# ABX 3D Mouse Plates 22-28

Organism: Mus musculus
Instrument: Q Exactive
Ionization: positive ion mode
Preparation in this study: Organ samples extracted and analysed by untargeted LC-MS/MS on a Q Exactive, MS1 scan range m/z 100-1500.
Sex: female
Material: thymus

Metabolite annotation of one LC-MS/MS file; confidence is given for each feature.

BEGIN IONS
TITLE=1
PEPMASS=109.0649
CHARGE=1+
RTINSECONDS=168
109.0649 100 C7H9O+ (precursor)
107.0856 1
107.0493 12
95.0447 1
94.0414 21 C6H6O+•
92.0577 1
91.0544 17 C7H7+
87.0043 2
82.0735 1
81.0701 29 C6H9+
81.0338 1
79.0545 8 C6H7+
69.0703 1
67.0547 23 C5H7+
65.0390 5 C5H5+
55.0548 1 C4H7+
55.0184 1
END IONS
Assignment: Ion formula C7H9O+; adduct and structure open.

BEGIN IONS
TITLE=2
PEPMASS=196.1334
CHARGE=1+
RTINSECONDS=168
196.1333 6 C11H18NO2+ (precursor)
155.1264 5
154.1228 100 C9H16NO+
138.0995 2
137.0962 50 C9H13O+
136.1122 10 C9H14N+
119.0856 2
109.1013 12 C8H13+
109.0649 33 C7H9O+
60.0449 6 C2H6NO+
END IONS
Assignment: Ion formula C11H18NO2+; adduct and structure open.

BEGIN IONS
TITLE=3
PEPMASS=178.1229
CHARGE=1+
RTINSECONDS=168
178.1228 75 C11H16NO+ (precursor)
172.9523 2
160.1125 2
155.9747 6
150.0917 7 C9H12NO+
137.0963 51 C9H13O+
136.1123 59 C9H14N+
136.0760 2
133.0646 2
131.0854 2
122.0600 18 C7H8NO+
119.0857 25 C9H11+
119.0494 10 C8H7O+
117.0699 3
110.1042 7
109.1013 100 C8H13+
109.0649 45 C7H9O+
108.0809 15 C7H10N+
107.0856 3
95.0857 15 C7H11+
95.0492 9 C6H7O+
93.0700 9 C7H9+
91.0546 10 C7H7+
81.0701 9 C6H9+
81.0337 3
79.0542 2
76.0217 3
67.0547 28 C5H7+
58.0656 2
END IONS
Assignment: Ion formula C11H16NO+; adduct and structure open.

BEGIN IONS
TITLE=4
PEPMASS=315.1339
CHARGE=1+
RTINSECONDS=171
315.1342 100 C17H19N2O4+ (precursor)
297.1232 15 C17H17N2O3+
273.1222 5
271.1453 7 C16H19N2O2+
269.1295 16 C16H17N2O2+
255.1129 9 C15H15N2O2+
253.1337 3 C16H17N2O+
251.1182 7 C16H15N2O+
227.1179 2
218.0489 8
204.0659 3
182.0819 3 C9H12NO3+
175.0871 9 C10H11N2O+
171.0855 3
170.0814 70 C8H12NO3+
164.0715 3
160.0761 26 C10H10NO+
158.0603 30 C10H8NO+
152.0712 10 C8H10NO2+
146.0602 14 C9H8NO+
138.0916 24 C8H12NO+
136.0759 6 C8H10NO+
132.0807 2
132.0452 3
130.0652 12 C9H8N+
128.0710 6 C6H10NO2+
124.0761 11 C7H10NO+
113.0595 2
112.0756 12 C6H10NO+
108.0810 6 C7H10N+
106.0654 9 C7H8N+
97.0650 9 C6H9O+
96.0807 13 C6H10N+
94.0654 8 C6H8N+
82.0657 3 C5H8N+
74.0241 6 C2H4NO2+
END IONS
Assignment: Ion C17H19N2O4+, likely [M+H]+ of C17H18N2O4; structure open.

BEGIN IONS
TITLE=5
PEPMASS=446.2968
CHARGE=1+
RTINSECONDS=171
403.1231 4
181.9025 4
177.1129 18 C8H17O4+
139.1127 4 C9H15O+
134.0898 4
133.0861 53 C6H13O3+
129.1026 6
89.0599 100 C4H9O2+
87.0444 5 C4H7O2+
86.0968 24
85.0924 3
84.0812 13
84.0449 6
84.0276 4
70.0658 17
64.9057 3
END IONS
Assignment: Ion formula C19H44NO10+; adduct and structure open. Class: Organooxygen compounds.

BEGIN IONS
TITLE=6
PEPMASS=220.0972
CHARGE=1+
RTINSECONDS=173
220.0974 53 C12H14NO3+ (precursor)
197.0125 3
175.0956 4
174.0916 100 C11H12NO+
156.0814 16 C11H10N+
146.0964 20 C10H12N+
145.0652 3
131.0492 10 C9H7O+
130.0652 16 C9H8N+
129.0699 13 C10H9+
120.0810 16 C8H10N+
107.0493 14 C7H7O+
105.0700 41 C8H9+
103.0544 4 C8H7+
98.0948 3
91.0543 11 C7H7+
84.9596 5
79.0546 2
68.0498 5 C4H6N+
56.9654 3
52.9423 2
END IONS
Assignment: Ion formula C12H14NO3+; adduct and structure open. Class: Carboxylic acids and derivatives.

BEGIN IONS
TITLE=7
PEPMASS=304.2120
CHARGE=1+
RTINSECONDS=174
304.2123 47 C15H30NO5+ (precursor)
184.0750 2
145.0499 14 C6H9O4+
144.1025 3
125.0965 10 C8H13O+
120.0808 4 C8H10N+
103.0394 5 C4H7O3+
86.0321 3
85.0286 100 C4H5O2+
60.0813 11 C3H10N+
END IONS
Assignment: [M+H]+ of CAR 8:0;O, C15H29NO5 (rule-based lipid annotation). Only the carbons, unsaturation and extra oxygens of the chain are known.

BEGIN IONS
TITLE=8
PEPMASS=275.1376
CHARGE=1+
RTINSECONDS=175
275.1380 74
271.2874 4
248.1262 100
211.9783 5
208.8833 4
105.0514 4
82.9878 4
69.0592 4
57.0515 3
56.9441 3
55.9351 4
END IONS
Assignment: Unknown.

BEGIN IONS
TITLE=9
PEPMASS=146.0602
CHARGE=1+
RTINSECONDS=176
146.0602 27 C9H8NO+ (precursor)
128.9509 7
124.0151 2
123.9648 2
122.0194 12
119.0686 5
118.0652 100 C8H8N+
91.0543 8 C7H7+
END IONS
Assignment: Ion formula C9H8NO+; adduct and structure open. Class: Indoles and derivatives.

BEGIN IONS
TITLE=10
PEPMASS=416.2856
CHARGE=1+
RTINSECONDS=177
399.2604 4
223.9788 4
219.9537 3
191.1275 4 C9H19O4+
177.1121 18 C8H17O4+
147.1019 13 C7H15O3+
133.0861 59 C6H13O3+
129.1016 3
120.0811 4
103.0753 7 C5H11O2+
89.0598 100 C4H9O2+
86.0964 4
84.0808 3
70.0653 4
69.0358 3
59.0496 12 C3H7O+
END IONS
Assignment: Ion C18H42NO9+, likely [M+NH4]+ of C18H38O9; structure open. Class: Organooxygen compounds.
Structure candidates for C18H38O9 [M+NH4]+, most likely first: CC(O)COC(C)COCCOCCOCCOCCOCCOCCO (in silico): 0.13; COCCOCCOCCOCCOCCOCCOCCOCCCO: 0.05; COCCOCCOCCOCCOCCOCCOCCOCCOC: 0.05; CC(CO)OCC(C)OCCOCCOCCOCCOCCOCCO (in silico): 0.03; not listed: 0.74

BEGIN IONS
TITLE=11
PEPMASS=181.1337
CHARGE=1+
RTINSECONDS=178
154.1227 21 C9H16NO+
140.0683 3
121.0649 5 C8H9O+
116.9721 3
107.0491 4
84.0525 3
83.0493 100 C5H7O+
72.0811 31 C4H10N+
55.0548 16 C4H7+
END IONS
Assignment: Ion formula C10H17N2O+; adduct and structure open.

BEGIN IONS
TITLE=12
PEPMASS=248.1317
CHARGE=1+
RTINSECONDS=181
248.1338 2 C11H22NO3S+ (precursor)
203.1195 3
192.9106 4
190.0437 2
160.0865 3
159.0839 100 C8H15OS+
127.1119 51 C8H15O+
122.0272 54 C3H8NO2S+
109.1012 10 C8H13+
105.0001 2
84.9601 5
76.0219 2
74.0609 2
71.0858 2
67.0546 5 C5H7+
57.0340 11 C3H5O+
55.9351 2
END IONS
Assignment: Ion C11H22NO3S+, likely [M+H]+ of C11H21NO3S; structure open. Class: Carboxylic acids and derivatives.
Structure candidates for C11H21NO3S [M+H]+, most likely first: CCCCCC(=O)CCSCC(N)C(=O)O (in silico): 0.10; not listed: 0.90

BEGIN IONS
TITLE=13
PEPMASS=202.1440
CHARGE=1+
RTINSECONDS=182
156.1383 2
156.0392 2
129.1388 17
118.0864 87 C5H12NO2+
112.1121 12 C7H14N+
85.0651 5 C5H9O+
84.9597 3
72.0812 100 C4H10N+
57.0704 75 C4H9+
END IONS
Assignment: Ion C10H20NO3+, likely [M+H]+ of C10H19NO3; structure open. Class: Carboxylic acids and derivatives.
Structure candidates for C10H19NO3 [M+H]+, most likely first: 3-methyl-2-(2-methylbutanoylamino)butanoic acid, CCC(C)C(=O)NC(C(=O)O)C(C)C (in silico): 0.07; CC(C)CC(=O)NC(C(=O)O)C(C)C: 0.04; not listed: 0.89

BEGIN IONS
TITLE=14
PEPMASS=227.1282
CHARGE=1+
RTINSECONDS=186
227.1281 100 C12H19O4+ (precursor)
208.9413 1
203.9392 2
193.8732 1
189.1124 30 C9H17O4+
171.1019 6 C9H15O3+
153.0911 3 C9H13O2+
143.1060 4 C8H15O2+
135.0804 10 C9H11O+
132.0765 1
126.0983 1
125.0962 53 C8H13O+
117.0700 2
112.9337 1
111.0806 1
109.1012 6 C8H13+
107.0856 17 C8H11+
98.1052 1
97.1013 49 C7H13+
93.0699 7 C7H9+
83.0856 11 C6H11+
83.0494 2
81.0701 8 C6H9+
79.0545 13 C6H7+
69.0701 2
69.0340 5 C4H5O+
67.0546 16 C5H7+
57.0341 1
55.0548 16 C4H7+
55.0183 1
END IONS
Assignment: Ion formula C12H19O4+; adduct and structure open.

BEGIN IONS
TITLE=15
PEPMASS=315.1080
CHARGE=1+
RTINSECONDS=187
315.1087 100 C15H15N4O4+ (precursor)
283.0823 36 C14H11N4O3+
272.1021 10
259.0922 3
258.0874 55 C13H12N3O3+
238.1436 9
216.1134 7 C12H14N3O+
214.0973 10 C12H12N3O+
202.0316 2
184.0872 34 C11H10N3+
167.9909 2
159.0919 37 C10H11N2+
109.8529 2
END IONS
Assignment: Ion C15H15N4O4+, likely [M+H]+ of C15H14N4O4; structure open. Class: Pteridines and derivatives.

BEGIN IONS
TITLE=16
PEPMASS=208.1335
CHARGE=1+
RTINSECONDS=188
208.1333 100 C12H18NO2+ (precursor)
206.1173 12
203.9388 6
199.8511 1
193.1096 20 C11H15NO2+•
192.1020 31 C11H14NO2+
191.1065 1 C12H15O2+
190.1228 15 C12H16NO+
185.9282 2
184.9699 1
178.0865 24 C10H12NO2+
173.0967 1
167.1263 1
166.1228 25 C10H16NO+
164.1068 4 C10H14NO+
151.0989 2
150.0917 4 C9H12NO+
149.0959 2 C10H13O+
149.0598 6 C9H9O2+
148.1125 2 C10H14N+
147.0800 1
126.0915 1 C7H12NO+
124.1124 2 C8H14N+
107.0494 1
93.0701 1
84.9598 2
83.0494 1
71.0656 1
69.0704 1
END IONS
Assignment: Ion formula C12H18NO2+; adduct and structure open.

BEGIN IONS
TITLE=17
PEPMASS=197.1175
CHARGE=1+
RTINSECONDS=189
197.1166 25 C11H17O3+ (precursor)
179.1069 6 C11H15O2+
155.1070 23 C9H15O2+
155.0858 7
154.1225 7
144.8106 7
140.0703 7
139.0756 14 C8H11O2+
137.0961 40 C9H13O+
113.0961 57 C7H13O+
109.0650 6 C7H9O+
101.0599 35 C5H9O2+
97.0649 22 C6H9O+
95.0856 100 C7H11+
91.0545 26 C7H7+
81.0337 8 C5H5O+
67.0547 11 C5H7+
END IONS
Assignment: Ion formula C11H17O3+; adduct and structure open.

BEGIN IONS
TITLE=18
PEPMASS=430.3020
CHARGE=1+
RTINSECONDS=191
147.1017 23 C7H15O3+
133.0860 46 C6H13O3+
103.0757 22 C5H11O2+
96.9723 4
89.0599 100 C4H9O2+
87.0443 7 C4H7O2+
86.0966 4
84.0812 4
70.0656 4
59.0497 27 C3H7O+
END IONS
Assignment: Ion C19H44NO9+, likely [M+NH4]+ of C19H40O9; structure open. Class: Organooxygen compounds.
